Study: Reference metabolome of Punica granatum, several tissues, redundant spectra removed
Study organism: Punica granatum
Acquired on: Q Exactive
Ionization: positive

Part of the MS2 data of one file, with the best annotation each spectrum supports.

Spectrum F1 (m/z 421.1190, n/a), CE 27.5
273.0821 <10000> / 146.0271 <5220> / 153.0184 <4719> = C7H5O4+ / 291.0925 <4209> = C11H9F2N8+ / 421.1212 <3860> = C16H15F2N8O4+ precursor / 100.0221 <3501> / 171.0503 <3391> / 183.0507 <2930> = C6H7N4O3+ / 147.0504 <2820> / 171.0113 <2629> = C5HF2N4O+ / 259.0743 <2450> = C11H8FN6O+ / 201.0610 <1899> / 85.0291 <1760> = C4H5O2+ / 221.0512 <1620>
Call: Level 4: C16H14F2N8O4 | [M+H]+.

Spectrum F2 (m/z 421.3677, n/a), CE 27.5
137.0598 <10000> = C8H9O2+ / 81.0706 <5518> = C6H9+ / 69.0708 <2300> = C5H9+ / 95.0861 <2020> = C7H11+ / 125.0599 <1970> = C7H9O2+ / 109.0653 <1830> = C7H9O+ / 57.0708 <1670> = C4H9+ / 79.0549 <1440> = C6H7+ / 421.3684 <1410> = C27H49O3+ precursor / 55.0551 <1390> = C4H7+ / 83.0863 <1340> = C6H11+ / 71.0864 <1190> = C5H11+ / 97.1013 <1190> = C7H13+ / 55.0187 <1160> = C3H3O+
Call: The ion is C27H49O3+. Class: Prenol lipids. Confidence 1.00.

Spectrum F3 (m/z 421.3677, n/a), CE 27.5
421.3679 <10000> = C27H49O3+ precursor / 93.0705 <4729> = C7H9+ / 403.3575 <4150> = C27H47O2+ (H2O lost) / 95.0861 <3110> = C7H11+ / 139.0755 <2539> = C8H11O2+ / 111.0809 <2440> = C7H11O+ / 69.0707 <1960> = C5H9+ / 67.0552 <1530> = C5H7+ / 55.0551 <1230> = C4H7+ / 153.0909 <1230> = C9H13O2+ / 83.0862 <1020> = C6H11+ / 167.1069 <920> = C10H15O2+ / 181.1225 <840> = C11H17O2+ / 195.1378 <800> = C12H19O2+
Call: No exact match. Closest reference: tCFA15, CC1=C(CCCCCCCCCCCCCCCO)C(C)(C)CCC1=O ([M+H]+ 365.3414), shifted by +56.0262 (+C3H4O). (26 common, 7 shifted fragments) Likely C27H48O3, observed as [M+H]+. The formula is firmer than the structure.

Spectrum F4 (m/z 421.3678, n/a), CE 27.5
421.3673 <10000> = C27H49O3+ precursor / 403.3573 <3921> = C27H47O2+ (H2O lost) / 69.0707 <3159> = C5H9+ / 139.0754 <2849> = C8H11O2+ / 55.0551 <1720> = C4H7+ / 83.0862 <1530> = C6H11+ / 95.0862 <1420> = C7H11+ / 181.1225 <1360> = C11H17O2+ / 81.0705 <1281> = C6H9+ / 195.1383 <1260> = C12H19O2+ / 83.0134 <1120> = C4H3O2+ / 97.1018 <920> = C7H13+ / 167.1070 <870> = C10H15O2+ / 57.0708 <810> = C4H9+
Call: The ion is C27H49O3+. Confidence 0.99.

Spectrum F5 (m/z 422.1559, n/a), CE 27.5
242.0925 <10000> = C13H12N3O2+ / 157.0762 <7158> = C10H9N2+ / 130.0653 <2480> = C9H8N+ / 260.1034 <1281> = C13H14N3O3+ / 214.0978 <1240> = C12H12N3O+ / 185.0712 <490> = C11H9N2O+ / 145.0649 <480> = C10H9O+ / 163.0754 <460> = C10H11O2+ / 85.0291 <420> = C4H5O2+ / 146.0600 <380> / 243.0961 <250> / 115.0505 <230> / 97.0287 <200> / 260.1647 <200>
Call: C19H24N3O8+; most likely C19H23N3O8 as [M+H]+. No structure assigned. Confidence 0.92.

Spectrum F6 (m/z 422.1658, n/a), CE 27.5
153.0184 <10000> = C7H5O4+ / 315.0708 <1379> / 171.0289 <1310> = C7H7O5+ / 297.0605 <720> / 151.1356 <700> / 127.0391 <650> = C6H7O3+ / 109.0290 <570> = C6H5O2+ / 81.0342 <560> = C5H5O+ / 97.0289 <540> = C5H5O2+ / 136.1120 <530> / 85.0292 <480> = C4H5O2+ / 107.0496 <470> = C7H7O+ / 69.0343 <430> = C4H5O+ / 143.0336 <340>
Call: C17H28NO11+; most likely C17H24O11 as [M+NH4]+. No structure assigned. Class: Benzene and substituted derivatives. Confidence 0.98.
Chance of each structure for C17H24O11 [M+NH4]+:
  16% CC(O)C(C)OC1OC(COC(=O)c2cc(O)c(O)c(O)c2)C(O)C(O)C1O (in silico)
  84% something else

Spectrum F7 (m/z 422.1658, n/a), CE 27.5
153.0184 <10000> = C7H5O4+ / 315.0708 <1379> / 171.0289 <1310> = C7H7O5+ / 297.0605 <720> / 151.1356 <700> / 127.0391 <650> = C6H7O3+ / 109.0290 <570> = C6H5O2+ / 81.0342 <560> = C5H5O+ / 97.0289 <540> = C5H5O2+ / 136.1120 <530> / 85.0292 <480> = C4H5O2+ / 107.0496 <470> = C7H7O+ / 69.0343 <430> = C4H5O+ / 143.0336 <340>
Call: C17H28NO11+; most likely C17H24O11 as [M+NH4]+. No structure assigned. Class: Benzene and substituted derivatives. Confidence 0.98.
Chance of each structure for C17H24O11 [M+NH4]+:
  16% CC(O)C(C)OC1OC(COC(=O)c2cc(O)c(O)c(O)c2)C(O)C(O)C1O (in silico)
  84% something else

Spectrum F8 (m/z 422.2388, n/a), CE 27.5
225.1487 <10000> = C13H21O3+ / 99.0446 <4800> = C5H7O2+ / 261.0738 <1860> / 107.0860 <1810> = C8H11+ / 71.0500 <1680> = C4H7O+ / 183.1380 <1660> = C11H19O2+ / 167.1066 <1639> = C10H15O2+ / 109.0652 <1180> = C7H9O+ / 123.0809 <1130> = C8H11O+ / 85.0291 <880> = C4H5O2+ / 165.1275 <840> = C11H17O+ / 95.0859 <740> = C7H11+ / 123.1172 <730> = C9H15+ / 81.0705 <690> = C6H9+
Call: C19H36NO9+; most likely C19H32O9 as [M+NH4]+. No structure assigned. Confidence 0.96.

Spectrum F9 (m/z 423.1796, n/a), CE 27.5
293.1167 <10000> = C11H21N2O5S+ / 149.0744 <6201> = C5H13N2OS+ / 405.1704 <3450> = C17H29N2O7S+ (H2O lost) / 102.0376 <2180> = C4H8NS+ / 126.0552 <2050> = C6H8NO2+ / 132.0479 <1760> = C5H10NOS+ / 103.0394 <1730> = C4H7O3+ / 180.0657 <1670> = C9H10NO3+ / 78.0379 <1630> = C2H8NS+ / 131.0639 <1281> = C5H11N2S+ / 72.0453 <1270> = C3H6NO+ / 85.0290 <1080> = C4H5O2+ / 61.0115 <1020> = C2H5S+ / 127.0390 <680> = C6H7O3+
Call: C17H31N2O8S+; most likely C17H30N2O8S as [M+H]+. No structure assigned. Confidence 0.97.
Chance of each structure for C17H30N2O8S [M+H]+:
  11% CC(C)(CO)C(O)C(=O)NCCC(=O)NCCSC(=O)CC(O)CCC(=O)O
  5% CC(O)(CC(=O)O)CC(=O)SCCNC(=O)CCNC(=O)C(O)C(C)(C)CO (in silico)
  84% something else

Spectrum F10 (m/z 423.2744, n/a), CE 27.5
67.0551 <10000> = C5H7+ / 109.1016 <6011> = C8H13+ / 81.0706 <5781> = C6H9+ / 423.2736 <3999> = C24H39O6+ precursor / 93.0705 <3140> = C7H9+ / 107.0860 <3081> = C8H11+ / 95.0861 <2959> = C7H11+ / 119.0859 <2240> = C9H11+ / 79.0549 <2190> = C6H7+ / 91.0549 <1920> = C7H7+ / 173.1174 <1870> = C9H17O3+ / 149.1328 <1801> = C11H17+ / 121.1015 <1790> = C9H13+ / 105.0704 <1630> = C8H9+
Call: The ion is C24H39O6+. Confidence 0.99.

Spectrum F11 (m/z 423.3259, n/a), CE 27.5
423.3245 <10000> = C29H43O2+ precursor / 95.0862 <6538> = C7H11+ / 189.1639 <5142> = C14H21+ / 81.0706 <4929> = C6H9+ / 377.3207 <4419> = C28H41+ (CH2O2 lost) / 107.0860 <4141> = C8H11+ / 119.0859 <4041> = C9H11+ / 187.1484 <3940> = C14H19+ / 93.0705 <3459> = C7H9+ / 133.1014 <3301> = C10H13+ / 105.0703 <3059> = C8H9+ / 149.1326 <2920> = C11H17+ / 109.1015 <2810> = C8H13+ / 163.1481 <2749> = C12H19+
Call: The ion is C29H43O2+. Class: Prenol lipids. Confidence 1.00.

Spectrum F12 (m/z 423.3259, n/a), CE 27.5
119.0859 <10000> = C9H11+ / 423.3259 <7588> = C29H43O2+ precursor / 105.0703 <6860> = C8H9+ / 187.1482 <6860> = C14H19+ / 131.0857 <6401> = C10H11+ / 145.1012 <6240> = C11H13+ / 107.0860 <6118> = C8H11+ / 95.0861 <5488> = C7H11+ / 173.1327 <5122> = C13H17+ / 201.1639 <5078> = C15H21+ / 159.1169 <4771> = C12H15+ / 133.1013 <4490> = C10H13+ / 93.0705 <4370> = C7H9+ / 81.0706 <4250> = C6H9+
Call: The ion is C29H43O2+. Confidence 0.91.

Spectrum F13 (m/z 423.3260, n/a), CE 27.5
423.3264 <10000> = C29H43O2+ precursor / 187.1482 <9849> = C14H19+ / 119.0858 <7588> = C9H11+ / 95.0861 <7051> = C7H11+ / 107.0860 <6758> = C8H11+ / 145.1013 <6152> = C11H13+ / 177.1638 <5972> / 105.0703 <5830> = C8H9+ / 121.1015 <5342> = C9H13+ / 81.0706 <5308> = C6H9+ / 249.1850 <5000> / 93.0705 <4680> = C7H9+ / 133.1013 <4460> = C10H13+ / 189.1639 <3970> = C14H21+
Call: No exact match. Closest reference: enoxolone, CC1(C(=O)O)CCC2(C)CCC3(C)C(=CC(=O)C4C5(C)CCC(O)C(C)(C)C5CCC43C)C2C1 ([M+H-H2O]+ 453.3363), shifted by -30.0106 (-CH2O). (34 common, 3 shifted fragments) That gives C29H43O2+. The link is tentative.

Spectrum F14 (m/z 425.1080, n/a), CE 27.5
127.0391 <10000> = C6H7O3+ / 137.0235 <8140> = C7H5O3+ / 281.0661 <920> = C13H13O7+ / 81.0342 <790> = C5H5O+ / 155.0338 <750> = C7H7O4+ / 109.0286 <470> = C6H5O2+ / 97.0288 <400> = C5H5O2+ / 111.0444 <360> = C6H7O2+ / 85.0288 <260> = C4H5O2+ / 69.0341 <210> = C4H5O+
Call: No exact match. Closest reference: [(2R,3S,4S,5R,6S)-6-(3,4-dihydroxybenzoyl)oxy-3,4,5-trihydroxyoxan-2-yl]methyl 3,4-dihydroxybenzoate, O=C(OCC1OC(OC(=O)c2ccc(O)c(O)c2)C(O)C(O)C1O)c1ccc(O)c(O)c1 ([M+H]+ 453.1028), shifted by -27.9949 (-CO). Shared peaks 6, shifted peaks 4. Likely C19H20O11, observed as [M+H]+. The formula is firmer than the structure.

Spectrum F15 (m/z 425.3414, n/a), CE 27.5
95.0861 <10000> = C7H11+ / 107.0860 <8110> = C8H11+ / 105.0703 <6460> = C8H9+ / 119.0858 <6421> = C9H11+ / 203.1796 <5942> = C15H23+ / 425.3423 <5601> = C29H45O2+ precursor / 121.1015 <5308> = C9H13+ / 81.0706 <5288> = C6H9+ / 93.0704 <4890> = C7H9+ / 109.1016 <4719> = C8H13+ / 175.1483 <4351> = C13H19+ / 133.1013 <4199> = C10H13+ / 203.1434 <3999> / 149.1326 <3860> = C11H17+
Call: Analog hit: Asiatic Acid | CC1CCC2(C(=O)O)CCC3(C)C(=CCC4C5(C)CC(O)C(O)C(C)(CO)C5CCC43C)C2C1C | [M+H-H2O]+ | delta -46.0055 | -CH2O2. 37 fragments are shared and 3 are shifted. That gives C29H45O2+. Treat the relationship as a lead only.

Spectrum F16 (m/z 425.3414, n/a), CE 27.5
95.0861 <10000> = C7H11+ / 425.3413 <7212> = C29H45O2+ precursor / 107.0860 <6670> = C8H11+ / 119.0858 <6172> = C9H11+ / 81.0706 <5571> = C6H9+ / 105.0703 <5508> = C8H9+ / 109.1016 <5371> = C8H13+ / 203.1796 <5352> = C15H23+ / 121.1015 <4980> = C9H13+ / 93.0705 <4880> = C7H9+ / 133.1014 <4299> = C10H13+ / 165.0912 <3979> = C10H13O2+ / 175.1483 <3169> = C13H19+ / 189.1641 <3169> = C14H21+
Call: The ion is C29H45O2+. Confidence 0.90.

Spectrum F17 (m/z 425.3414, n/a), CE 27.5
95.0861 <10000> = C7H11+ / 425.3417 <9160> = C29H45O2+ precursor / 107.0860 <6641> = C8H11+ / 119.0858 <5679> = C9H11+ / 105.0703 <5581> = C8H9+ / 93.0704 <5430> = C7H9+ / 109.1015 <5151> = C8H13+ / 81.0706 <5122> = C6H9+ / 121.1015 <4761> = C9H13+ / 133.1014 <3750> = C10H13+ / 163.1483 <3359> = C12H19+ / 149.1324 <3301> = C11H17+ / 175.1482 <3230> = C13H19+ / 147.1168 <3130> = C11H15+
Call: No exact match. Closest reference: methyl betulonate, C=C(C)C1CCC2(C(=O)OC)CCC3(C)C(CCC4C5(C)CCC(=O)C(C)(C)C5CCC43C)C12 ([M+H-H2O]+ 451.3571), shifted by -26.0157 (-C2H2). (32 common, 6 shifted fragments) Ion formula C29H45O2+. The scaffold is a hypothesis.

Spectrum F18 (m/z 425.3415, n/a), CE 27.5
425.3416 <10000> = C29H45O2+ precursor / 95.0861 <5928> = C7H11+ / 107.0859 <4661> = C8H11+ / 119.0859 <3860> = C9H11+ / 81.0706 <3840> = C6H9+ / 133.1013 <3660> = C10H13+ / 121.1014 <3579> = C9H13+ / 109.1016 <3521> = C8H13+ / 93.0705 <3149> = C7H9+ / 407.3311 <3101> / 163.1482 <2900> = C12H19+ / 149.1326 <2781> = C11H17+ / 105.0703 <2629> = C8H9+ / 147.1168 <2330> = C11H15+
Call: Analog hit: methyl betulonate | C=C(C)C1CCC2(C(=O)OC)CCC3(C)C(CCC4C5(C)CCC(=O)C(C)(C)C5CCC43C)C12 | [M+H-H2O]+ | delta -26.0157 | -C2H2. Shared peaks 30, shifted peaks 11. Ion formula C29H45O2+.

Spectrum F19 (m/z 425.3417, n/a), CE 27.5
425.3425 <10000> = C29H45O2+ precursor / 95.0861 <6689> = C7H11+ / 107.0859 <6099> = C8H11+ / 119.0858 <5400> = C9H11+ / 105.0703 <4819> = C8H9+ / 81.0706 <4590> = C6H9+ / 93.0705 <4441> = C7H9+ / 145.1013 <4070> = C11H13+ / 121.1015 <3999> = C9H13+ / 407.3317 <3860> = C29H43O+ (H2O lost) / 109.1016 <3779> = C8H13+ / 187.1482 <3669> = C14H19+ / 133.1013 <3640> = C10H13+ / 149.1327 <3459> = C11H17+
Call: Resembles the [M+H-H2O]+ spectrum of Asiatic Acid (CC1CCC2(C(=O)O)CCC3(C)C(=CCC4C5(C)CC(O)C(O)C(C)(CO)C5CCC43C)C2C1C, m/z 471.3469); the precursor differs by -CH2O2. 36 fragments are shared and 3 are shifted. Ion formula C29H45O2+. Treat the relationship as a lead only.

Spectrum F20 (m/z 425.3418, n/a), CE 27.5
425.3427 <10000> = C29H45O2+ precursor / 95.0861 <6909> = C7H11+ / 119.0859 <6802> = C9H11+ / 107.0860 <6650> = C8H11+ / 105.0703 <5308> = C8H9+ / 145.1012 <5259> = C11H13+ / 121.1015 <5210> = C9H13+ / 201.1641 <5010> = C15H21+ / 205.1589 <4690> = C14H21O+ / 133.1013 <4661> = C10H13+ / 187.1483 <4250> = C14H19+ / 93.0705 <4231> = C7H9+ / 81.0706 <4180> = C6H9+ / 241.1947 <3960> = C18H25+
Call: The ion is C29H45O2+. Class: Prenol lipids. Confidence 0.99.

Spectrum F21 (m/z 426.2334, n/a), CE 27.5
85.0291 <10000> = C4H5O2+ / 71.0499 <6460> = C4H7O+ / 129.0548 <4180> = C6H9O3+ / 329.0294 <3330> / 98.0969 <2469> / 147.0650 <1810> = C6H11O4+ / 124.1123 <1070> / 57.0344 <950> = C3H5O+ / 83.0499 <800> = C5H7O+ / 111.0443 <620> = C6H7O2+ / 283.0242 <610> / 127.0391 <600> = C6H7O3+ / 97.0290 <580> = C5H5O2+ / 145.0494 <570> = C6H9O4+
Call: The ion is C18H36NO10+. Class: Fatty Acyls. Confidence 1.00.

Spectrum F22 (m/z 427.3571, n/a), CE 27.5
427.3572 <10000> = C29H47O2+ precursor / 107.0859 <1639> = C8H11+ / 95.0861 <1560> = C7H11+ / 149.0962 <1460> = C10H13O+ / 121.1015 <1300> = C9H13+ / 177.1638 <1290> = C13H21+ / 81.0706 <1090> = C6H9+ / 135.1170 <960> = C10H15+ / 93.0704 <860> = C7H9+ / 119.0859 <830> = C9H11+ / 109.1016 <790> = C8H13+ / 273.2213 <750> = C19H29O+ / 105.0703 <670> = C8H9+ / 133.1014 <650> = C10H13+
Call: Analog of enoxolone (CC1(C(=O)O)CCC2(C)CCC3(C)C(=CC(=O)C4C5(C)CCC(O)C(C)(C)C5CCC43C)C2C1); mass difference -43.9898, -CO2. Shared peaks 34, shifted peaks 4. That gives C29H46O2 ([M+H]+). Suggests a carboxyl group missing. The link is tentative.

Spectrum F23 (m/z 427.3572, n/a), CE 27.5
427.3576 <10000> = C29H47O2+ precursor / 205.1589 <3860> = C14H21O+ / 207.1746 <2240> = C14H23O+ / 95.0861 <2120> = C7H11+ / 107.0860 <2050> = C8H11+ / 135.1170 <1851> = C10H15+ / 189.1640 <1770> = C14H21+ / 119.0858 <1500> = C9H11+ / 121.1016 <1490> = C9H13+ / 81.0707 <1340> = C6H9+ / 147.1168 <1320> = C11H15+ / 93.0706 <1260> = C7H9+ / 133.1013 <1190> = C10H13+ / 105.0704 <1070> = C8H9+
Call: Level 3: related to the [M+H]+ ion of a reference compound, CC(=CCCC(C)C1CCC2(C)C3=CCC4C(C)(C)C(=O)CCC4(C)C3CCC12C)C(=O)O, with -CO (-27.9949 Da). (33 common, 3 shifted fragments) Likely C29H46O2, observed as [M+H]+. The scaffold is a hypothesis.

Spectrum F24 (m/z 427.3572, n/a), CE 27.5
95.0861 <10000> = C7H11+ / 107.0859 <7578> = C8H11+ / 427.3578 <7461> = C29H47O2+ precursor / 109.1016 <6089> = C8H13+ / 121.1014 <5830> = C9H13+ / 119.0858 <5259> = C9H11+ / 81.0705 <4771> = C6H9+ / 203.1796 <4541> = C15H23+ / 93.0705 <4451> = C7H9+ / 175.1480 <4319> = C13H19+ / 133.1014 <4231> = C10H13+ / 105.0704 <3860> = C8H9+ / 205.1586 <3799> = C14H21O+ / 135.1169 <3560> = C10H15+
Call: Level 3: related to the [M+H-H2O]+ ion of Dipterocarpol, CC(C)=CCCC(C)(O)C1CCC2(C)C1CCC1C3(C)CCC(=O)C(C)(C)C3CCC12C, with +O -CH2 (+1.9793 Da). (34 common, 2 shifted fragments) That gives C29H47O2+. The scaffold is a hypothesis.

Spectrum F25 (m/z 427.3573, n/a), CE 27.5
427.3579 <10000> = C29H47O2+ precursor / 119.0859 <3430> = C9H11+ / 95.0861 <2020> = C7H11+ / 107.0860 <1570> = C8H11+ / 81.0707 <1350> = C6H9+ / 121.1015 <1230> = C9H13+ / 135.1169 <1230> = C10H15+ / 159.1169 <1120> = C12H15+ / 93.0705 <1080> = C7H9+ / 109.1017 <1050> = C8H13+ / 105.0704 <920> = C8H9+ / 145.1015 <840> = C11H13+ / 133.1012 <790> = C10H13+ / 135.0807 <780> = C9H11O+
Call: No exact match. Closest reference: Protopanaxadiol, CC(C)=CCCC(C)(O)C1CCC2(C)C1C(O)CC1C3(C)CCC(O)C(C)(C)C3CCC12C ([M+H-2H2O]+ 425.3778), shifted by +1.9793 (+O -CH2). 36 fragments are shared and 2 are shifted. That gives C29H47O2+. The link is tentative.

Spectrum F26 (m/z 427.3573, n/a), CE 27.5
95.0861 <10000> = C7H11+ / 427.3574 <8462> = C29H47O2+ precursor / 107.0859 <6401> = C8H11+ / 81.0706 <6279> = C6H9+ / 121.1014 <6069> = C9H13+ / 135.1170 <5918> = C10H15+ / 109.1015 <5200> = C8H13+ / 119.0859 <5200> = C9H11+ / 381.3517 <4570> = C28H45+ (CH2O2 lost) / 191.1794 <4399> = C14H23+ / 93.0704 <3940> = C7H9+ / 245.2266 <3721> = C18H29+ / 409.3468 <3511> = C29H45O+ (H2O lost) / 205.1587 <3479> = C14H21O+
Call: The ion is C29H47O2+. Confidence 0.97.

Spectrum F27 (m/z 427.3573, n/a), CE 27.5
427.3576 <10000> = C29H47O2+ precursor / 205.1589 <3970> = C14H21O+ / 207.1745 <2430> = C14H23O+ / 107.0860 <2080> = C8H11+ / 189.1641 <2020> = C14H21+ / 95.0862 <2010> = C7H11+ / 135.1170 <1760> = C10H15+ / 119.0857 <1639> = C9H11+ / 147.1169 <1479> = C11H15+ / 93.0705 <1390> = C7H9+ / 121.1016 <1310> = C9H13+ / 187.1482 <1290> = C14H19+ / 81.0705 <1281> = C6H9+ / 133.1013 <1260> = C10H13+
Call: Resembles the [M+H-2H2O]+ spectrum of Protopanaxatriol (CC(C)=CCCC(C)(O)C1CCC2(C)C1C(O)CC1C3(C)CCC(O)C(C)(C)C3C(O)CC12C, m/z 441.3727); the precursor differs by -CH2. 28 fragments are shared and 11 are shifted. Ion formula C29H47O2+. The link is tentative.

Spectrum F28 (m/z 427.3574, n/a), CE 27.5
427.3574 <10000> = C29H47O2+ precursor / 95.0861 <7729> = C7H11+ / 81.0706 <4890> = C6H9+ / 121.1015 <4590> = C9H13+ / 107.0860 <4360> = C8H11+ / 109.1015 <4141> = C8H13+ / 177.1637 <3721> = C13H21+ / 119.0858 <3511> = C9H11+ / 409.3470 <3479> = C29H45O+ (H2O lost) / 93.0705 <3210> = C7H9+ / 149.1326 <3059> = C11H17+ / 163.1483 <3030> = C12H19+ / 133.1014 <2981> = C10H13+ / 205.1588 <2910> = C14H21O+
Call: The ion is C29H47O2+. Confidence 0.97.

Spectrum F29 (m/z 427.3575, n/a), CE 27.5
149.1325 <10000> = C11H17+ / 177.1639 <8789> = C13H21+ / 107.0860 <7461> = C8H11+ / 163.1483 <7261> = C12H19+ / 95.0861 <6782> = C7H11+ / 427.3598 <6372> = C29H47O2+ precursor / 121.1014 <5918> = C9H13+ / 93.0705 <5532> = C7H9+ / 81.0706 <5151> = C6H9+ / 119.0859 <3621> = C9H11+ / 133.1012 <3350> = C10H13+ / 109.1015 <3181> = C8H13+ / 189.1640 <3110> = C14H21+ / 105.0703 <2881> = C8H9+
Call: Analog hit: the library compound | C=C(C)C1CCC2(COC(C)=O)CCC3(C)C(CCC4C5(C)CCC(=O)C(C)(C)C5CCC43C)C12 | [M+H]+ | delta -56.0262 | -C3H4O. 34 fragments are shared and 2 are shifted. So [M+H]+ of C29H46O2. Treat the relationship as a lead only.

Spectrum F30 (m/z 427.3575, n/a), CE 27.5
427.3578 <10000> = C29H47O2+ precursor / 205.1588 <4180> = C14H21O+ / 95.0861 <2759> = C7H11+ / 107.0860 <2510> = C8H11+ / 207.1744 <2400> = C14H23O+ / 189.1637 <2050> = C14H21+ / 119.0859 <2030> = C9H11+ / 135.1170 <1720> = C10H15+ / 81.0706 <1710> = C6H9+ / 121.1015 <1710> = C9H13+ / 147.1168 <1710> = C11H15+ / 187.1483 <1541> = C14H19+ / 93.0705 <1520> = C7H9+ / 133.1013 <1450> = C10H13+
Call: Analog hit: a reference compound | CC(=CCCC(C)C1CCC2(C)C3=CCC4C(C)(C)C(=O)CCC4(C)C3CCC12C)C(=O)O | [M+H]+ | delta -27.9949 | -CO. (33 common, 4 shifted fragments) Ion C29H47O2+, neutral C29H46O2. The scaffold is a hypothesis.

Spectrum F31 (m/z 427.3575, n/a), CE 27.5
427.3573 <10000> = C29H47O2+ precursor / 95.0861 <7632> = C7H11+ / 149.1326 <6899> = C11H17+ / 107.0860 <6680> = C8H11+ / 121.1014 <5908> = C9H13+ / 81.0706 <5591> = C6H9+ / 177.1640 <5420> = C13H21+ / 93.0705 <5352> = C7H9+ / 163.1483 <4919> = C12H19+ / 119.0858 <4331> = C9H11+ / 109.1015 <4150> = C8H13+ / 133.1013 <4150> = C10H13+ / 135.1170 <3530> = C10H15+ / 189.1640 <3521> = C14H21+
Call: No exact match. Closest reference: Dipterocarpol, CC(C)=CCCC(C)(O)C1CCC2(C)C1CCC1C3(C)CCC(=O)C(C)(C)C3CCC12C ([M+H-H2O]+ 425.3778), shifted by +1.9793 (+O -CH2). 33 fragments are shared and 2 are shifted. That gives C29H47O2+. Treat the relationship as a lead only.

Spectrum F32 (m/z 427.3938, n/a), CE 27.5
95.0862 <10000> = C7H11+ / 81.0706 <7192> = C6H9+ / 109.1016 <5752> = C8H13+ / 137.1328 <4741> = C10H17+ / 427.3992 <2781> = C30H51O+ precursor / 123.1171 <2700> = C9H15+ / 93.0704 <2469> = C7H9+ / 107.0860 <2130> = C8H11+ / 67.0550 <2020> = C5H7+ / 121.1014 <1980> = C9H13+ / 69.0707 <1860> = C5H9+ / 409.3832 <1780> = C30H49+ (H2O lost) / 135.1169 <1730> = C10H15+ / 149.1328 <1530> = C11H17+
Call: C30H51O+; most likely C30H50O as [M+H]+. No structure assigned. Class: Prenol lipids. Confidence 0.93.
Chance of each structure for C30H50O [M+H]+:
  48% Friedelin, CC1C(=O)CCC2C1(C)CCC1C2(C)CCC2(C)C3CC(C)(C)CCC3(C)CCC12C
  8% Germanicol, CC1(C)C=C2C3CCC4C5(C)CCC(O)C(C)(C)C5CCC4(C)C3(C)CCC2(C)CC1
  5% CC1C(=O)CCC2C1(C)CCC1(C)C3(C)CCC4(C)CCC(C)(C)CC4C3CCC21C
  3% CC1CC(C)(C)CC2C1CCC1(C)C3CCC4(C)C(C)C(=O)CCC4C3(C)CCC21C
  36% something else

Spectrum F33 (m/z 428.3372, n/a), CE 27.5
140.1070 <10000> = C8H14NO+ / 128.1072 <3149> = C7H14NO+ / 95.0861 <3101> = C7H11+ / 122.0967 <3101> = C8H12N+ / 410.3263 <3069> = C24H44NO4+ (H2O lost) / 123.0807 <2739> = C8H11O+ / 93.0705 <2390> = C7H9+ / 67.0550 <1780> = C5H7+ / 94.0657 <1720> = C6H8N+ / 81.0705 <1700> = C6H9+ / 392.3156 <1650> = C24H42NO3+ (2 H2O lost) / 141.0910 <1460> = C8H13O2+ / 79.0550 <1420> = C6H7+ / 111.0809 <1410> = C7H11O+
Call: Tentative composition C24H46NO5+. Confidence 0.87.
